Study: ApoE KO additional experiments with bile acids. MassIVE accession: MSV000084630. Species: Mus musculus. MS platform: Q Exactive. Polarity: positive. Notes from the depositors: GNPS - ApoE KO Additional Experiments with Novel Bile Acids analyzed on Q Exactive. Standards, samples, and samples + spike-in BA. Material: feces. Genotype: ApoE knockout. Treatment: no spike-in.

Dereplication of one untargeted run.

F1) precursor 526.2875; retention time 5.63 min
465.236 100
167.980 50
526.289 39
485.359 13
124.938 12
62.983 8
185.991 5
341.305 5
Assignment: No confident match or formula.

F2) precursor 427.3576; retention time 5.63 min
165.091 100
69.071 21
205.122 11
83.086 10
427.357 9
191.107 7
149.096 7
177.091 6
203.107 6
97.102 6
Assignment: The ion is C29H47O2+.
Assigned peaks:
- 69.071: C5H9+
- 83.086: C6H11+
- 97.102: C7H13+
- 149.096: C10H13O+
- 165.091: C10H13O2+
- 177.091: C11H13O2+
- 191.107: C12H15O2+
- 203.107: C13H15O2+
- 205.122: C13H17O2+
- 427.357: C29H47O2+ (precursor)

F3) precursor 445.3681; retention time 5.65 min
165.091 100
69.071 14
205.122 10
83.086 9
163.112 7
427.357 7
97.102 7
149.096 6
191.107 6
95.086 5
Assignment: The ion is C29H49O3+.
Assigned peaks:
- 69.071: C5H9+
- 83.086: C6H11+
- 95.086: C7H11+
- 97.102: C7H13+
- 149.096: C10H13O+
- 163.112: C11H15O+
- 165.091: C10H13O2+
- 191.107: C12H15O2+
- 205.122: C13H17O2+
- 427.357: C29H47O2+

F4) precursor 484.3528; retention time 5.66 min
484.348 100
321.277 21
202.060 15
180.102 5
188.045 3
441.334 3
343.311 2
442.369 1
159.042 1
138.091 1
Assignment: Unknown.

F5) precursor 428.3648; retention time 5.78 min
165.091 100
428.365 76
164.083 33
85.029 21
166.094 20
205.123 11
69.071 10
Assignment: No confident match or formula.

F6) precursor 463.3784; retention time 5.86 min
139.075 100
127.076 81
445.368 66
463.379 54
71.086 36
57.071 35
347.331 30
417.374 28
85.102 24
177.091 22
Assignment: The ion is C29H51O4+.
Assigned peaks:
- 57.071: C4H9+
- 71.086: C5H11+
- 85.102: C6H13+
- 127.076: C7H11O2+
- 139.075: C8H11O2+
- 177.091: C11H13O2+
- 347.331: C24H43O+
- 417.374: C28H49O2+
- 445.368: C29H49O3+
- 463.379: C29H51O4+ (precursor)

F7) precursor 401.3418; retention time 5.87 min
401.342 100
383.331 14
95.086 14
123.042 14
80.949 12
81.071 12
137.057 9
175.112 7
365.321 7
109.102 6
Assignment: Ion C27H45O2+, likely [M+H]+ of C27H44O2; structure open.
Assigned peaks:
- 81.071: C6H9+
- 95.086: C7H11+
- 109.102: C8H13+
- 175.112: C12H15O+
- 365.321: C27H41+
- 383.331: C27H43O+
- 401.342: C27H45O2+ (precursor)
Candidates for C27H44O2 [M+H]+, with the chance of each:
- 30% 7-Oxocholesterol, CC(C)CCCC(C)C1CCC2C3C(=O)C=C4CC(O)CCC4(C)C3CCC12C
- 19% 5alpha-Cholestane-3,6-dione, CC(C)CCCC(C)C1CCC2C3CC(=O)C4CC(=O)CCC4(C)C3CCC12C
- 7% CC(C)CCCC(C)C1CCC2C3C(=O)C=C4CCCC(O)C4(C)C3CCC12C
- 6% alfacalcidol, C=C1C(=CC=C2CCCC3(C)C2CCC3C(C)CCCC(C)C)CC(O)CC1O
- 5% CC(C)CCCC(C)C1CCC2C3C(C=O)=C4CC(O)CCC4(C)C3CCC12C
- 33% none of these

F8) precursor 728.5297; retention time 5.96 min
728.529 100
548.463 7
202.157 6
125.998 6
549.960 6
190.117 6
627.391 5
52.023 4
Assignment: No confident match or formula.

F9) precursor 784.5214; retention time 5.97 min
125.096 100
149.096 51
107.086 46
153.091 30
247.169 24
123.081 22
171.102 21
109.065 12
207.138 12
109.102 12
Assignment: Ion C42H74NO12+, likely [M+NH4]+ of C42H70O12; structure open.
Assigned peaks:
- 107.086: C8H11+
- 109.065: C7H9O+
- 109.102: C8H13+
- 123.081: C8H11O+
- 125.096: C8H13O+
- 149.096: C10H13O+
- 153.091: C9H13O2+
- 171.102: C9H15O3+
- 207.138: C13H19O2+
- 247.169: C16H23O2+
Candidates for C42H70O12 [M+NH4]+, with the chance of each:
- 26% COC1CC(CC2CCC(C)C(C(C)C(=O)O)O2)OC2(OC(C)(C3CCC(C)(C4OC(C5OC(O)(COC(C)=O)C(C)CC5C)CC4C)O3)CC2C)C1C
- 3% CCC(C(=O)O)C1CC(O)C(C)C(C(C)C(O)C(C)C(=O)C(CC)C2OC3(C=CC(O)C4(CCC(C)(C5CCC(O)(CC)C(C)O5)O4)O3)C(C)CC2C)O1
- 3% CCC(C(=O)OO)C1CCC(C)C(C(C)C(O)C(C)C(=O)C(CC)C2OC3(C=CC(O)C4(CCC(C)(C5CCC(O)(CC)C(C)O5)O4)O3)C(C)CC2C)O1
- 68% none of these

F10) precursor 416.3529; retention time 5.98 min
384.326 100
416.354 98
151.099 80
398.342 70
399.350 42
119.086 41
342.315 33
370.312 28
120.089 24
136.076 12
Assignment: Ion C27H46NO2+, likely [M+H]+ of C27H45NO2; structure open. Class: Steroids and steroid derivatives.
Assigned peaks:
- 119.086: C9H11+
- 136.076: C8H10NO+
- 151.099: C9H13NO+•
- 342.315: C24H40N+
- 370.312: C25H40NO+
- 384.326: C26H42NO+
- 398.342: C27H44NO+
- 399.350: C27H45NO+•
- 416.354: C27H46NO2+ (precursor)
Candidates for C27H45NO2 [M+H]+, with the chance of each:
- 6% CC(C)CCCC(C)C1CCC2C3CCC4CC(=NO)C5OC5C4(C)C3CCC12C
- 4% CC(C)CCCC(C)C1CCC2C3CC(=NO)C4=CC(O)CCC4(C)C3CCC12C
- 90% none of these

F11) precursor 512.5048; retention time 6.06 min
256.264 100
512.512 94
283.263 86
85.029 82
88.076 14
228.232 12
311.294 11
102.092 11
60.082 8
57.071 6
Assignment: No confident match or formula.

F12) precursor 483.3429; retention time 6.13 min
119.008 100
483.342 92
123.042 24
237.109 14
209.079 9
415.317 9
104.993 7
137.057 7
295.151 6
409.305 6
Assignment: Unassigned.

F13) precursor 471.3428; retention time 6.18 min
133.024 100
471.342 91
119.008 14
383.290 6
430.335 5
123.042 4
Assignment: Unknown.

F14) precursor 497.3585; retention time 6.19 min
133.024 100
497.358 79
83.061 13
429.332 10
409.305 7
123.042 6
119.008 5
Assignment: Unassigned.

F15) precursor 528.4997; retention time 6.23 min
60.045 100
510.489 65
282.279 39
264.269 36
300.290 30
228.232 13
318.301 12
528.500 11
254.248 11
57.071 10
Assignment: Ion C32H66NO4+, likely [M+H]+ of C32H65NO4; structure open. Class: Sphingolipids.
Assigned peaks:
- 57.071: C4H9+
- 60.045: C2H6NO+
- 228.232: C14H30NO+
- 254.248: C16H32NO+
- 264.269: C18H34N+
- 282.279: C18H36NO+
- 300.290: C18H38NO2+
- 318.301: C18H40NO3+
- 510.489: C32H64NO3+
- 528.500: C32H66NO4+ (precursor)

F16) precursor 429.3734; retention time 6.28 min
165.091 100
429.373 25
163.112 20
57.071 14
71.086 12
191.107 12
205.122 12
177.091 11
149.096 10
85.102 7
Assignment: The ion is C29H49O2+. Class: Prenol lipids.
Assigned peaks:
- 57.071: C4H9+
- 71.086: C5H11+
- 85.102: C6H13+
- 149.096: C10H13O+
- 163.112: C11H15O+
- 165.091: C10H13O2+
- 177.091: C11H13O2+
- 191.107: C12H15O2+
- 205.122: C13H17O2+
- 429.373: C29H49O2+ (precursor)

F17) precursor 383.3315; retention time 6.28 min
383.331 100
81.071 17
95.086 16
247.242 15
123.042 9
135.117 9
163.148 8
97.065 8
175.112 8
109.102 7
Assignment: [M+H]+ of C27H42O. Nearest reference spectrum Cholest-4,6-Dien-3-One, CC(C)CCCC(C)C1CCC2C3C=CC4=CC(=O)CCC4(C)C3CCC12C; the fit is partial, so an isomer is as likely. Ambiguous: CC(C)CCCC(C)C1CCC2C3=CC=C4CC(=O)CCC4(C)C3CCC21C fits too.
Assigned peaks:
- 81.071: C6H9+
- 95.086: C7H11+
- 97.065: C6H9O+
- 109.102: C8H13+
- 135.117: C10H15+
- 163.148: C12H19+
- 175.112: C12H15O+
- 247.242: C18H31+
- 383.331: C27H43O+ (precursor)

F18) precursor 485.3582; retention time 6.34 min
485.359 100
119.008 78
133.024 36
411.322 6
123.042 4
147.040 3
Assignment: Not annotated.

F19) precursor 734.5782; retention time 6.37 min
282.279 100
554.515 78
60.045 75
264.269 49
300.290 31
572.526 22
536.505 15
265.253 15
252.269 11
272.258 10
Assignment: Ion C40H80NO10+, likely [M+H]+ of C40H79NO10; structure open.
Assigned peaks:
- 60.045: C2H6NO+
- 252.269: C17H34N+
- 264.269: C18H34N+
- 265.253: C18H33O+
- 272.258: C16H34NO2+
- 282.279: C18H36NO+
- 300.290: C18H38NO2+
- 536.505: C34H66NO3+
- 554.515: C34H68NO4+
- 572.526: C34H70NO5+

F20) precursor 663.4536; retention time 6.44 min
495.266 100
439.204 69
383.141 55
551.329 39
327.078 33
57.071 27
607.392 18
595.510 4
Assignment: Not annotated.

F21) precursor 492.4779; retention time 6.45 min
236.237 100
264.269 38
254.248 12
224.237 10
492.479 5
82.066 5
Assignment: Lipid: Cer 32:1;O2 (C32H63NO3, [M+H-H2O]+).
Assigned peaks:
- 82.066: C5H8N+
- 224.237: C15H30N+
- 236.237: C16H30N+
- 254.248: C16H32NO+
- 264.269: C18H34N+
- 492.479: C32H62NO2+ (precursor)

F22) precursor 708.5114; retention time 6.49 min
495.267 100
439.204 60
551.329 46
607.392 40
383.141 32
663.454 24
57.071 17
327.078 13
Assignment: No annotation.

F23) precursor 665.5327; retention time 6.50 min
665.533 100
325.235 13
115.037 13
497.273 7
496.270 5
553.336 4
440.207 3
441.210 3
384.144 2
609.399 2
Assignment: Not annotated.

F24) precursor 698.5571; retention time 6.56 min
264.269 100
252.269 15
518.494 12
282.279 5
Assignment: Level 3: HexCer 18:1;O2/16:1 | C40H75NO8 | [M+H]+. Double-bond positions are not determined.
Assigned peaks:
- 252.269: C17H34N+
- 264.269: C18H34N+
- 282.279: C18H36NO+
- 518.494: C34H64NO2+

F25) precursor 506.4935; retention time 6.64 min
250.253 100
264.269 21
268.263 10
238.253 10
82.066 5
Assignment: The ion is C33H64NO2+. Class: Sphingolipids.
Assigned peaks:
- 82.066: C5H8N+
- 238.253: C16H32N+
- 250.253: C17H32N+
- 264.269: C18H34N+
- 268.263: C17H34NO+

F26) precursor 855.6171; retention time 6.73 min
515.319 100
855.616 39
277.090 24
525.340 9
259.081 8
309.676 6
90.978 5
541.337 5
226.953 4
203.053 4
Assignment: Unassigned.

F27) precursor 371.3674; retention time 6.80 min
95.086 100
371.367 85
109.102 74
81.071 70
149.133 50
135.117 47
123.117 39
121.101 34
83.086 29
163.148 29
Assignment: The ion is C27H47+.
Assigned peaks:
- 81.071: C6H9+
- 83.086: C6H11+
- 95.086: C7H11+
- 109.102: C8H13+
- 121.101: C9H13+
- 123.117: C9H15+
- 135.117: C10H15+
- 149.133: C11H17+
- 163.148: C12H19+
- 371.367: C27H47+ (precursor)

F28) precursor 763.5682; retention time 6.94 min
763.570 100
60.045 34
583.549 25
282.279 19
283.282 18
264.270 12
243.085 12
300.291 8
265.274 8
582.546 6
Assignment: Unknown.

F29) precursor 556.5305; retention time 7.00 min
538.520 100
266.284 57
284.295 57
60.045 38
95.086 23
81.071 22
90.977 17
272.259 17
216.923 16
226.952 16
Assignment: Ion C34H70NO4+, likely [M+H]+ of C34H69NO4; structure open. Class: Sphingolipids.
Assigned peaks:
- 60.045: C2H6NO+
- 81.071: C6H9+
- 95.086: C7H11+
- 266.284: C18H36N+
- 272.259: C16H34NO2+
- 284.295: C18H38NO+
- 538.520: C34H68NO3+

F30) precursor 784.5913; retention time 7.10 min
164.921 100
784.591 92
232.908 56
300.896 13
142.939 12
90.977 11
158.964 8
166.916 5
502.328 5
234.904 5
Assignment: Unknown.
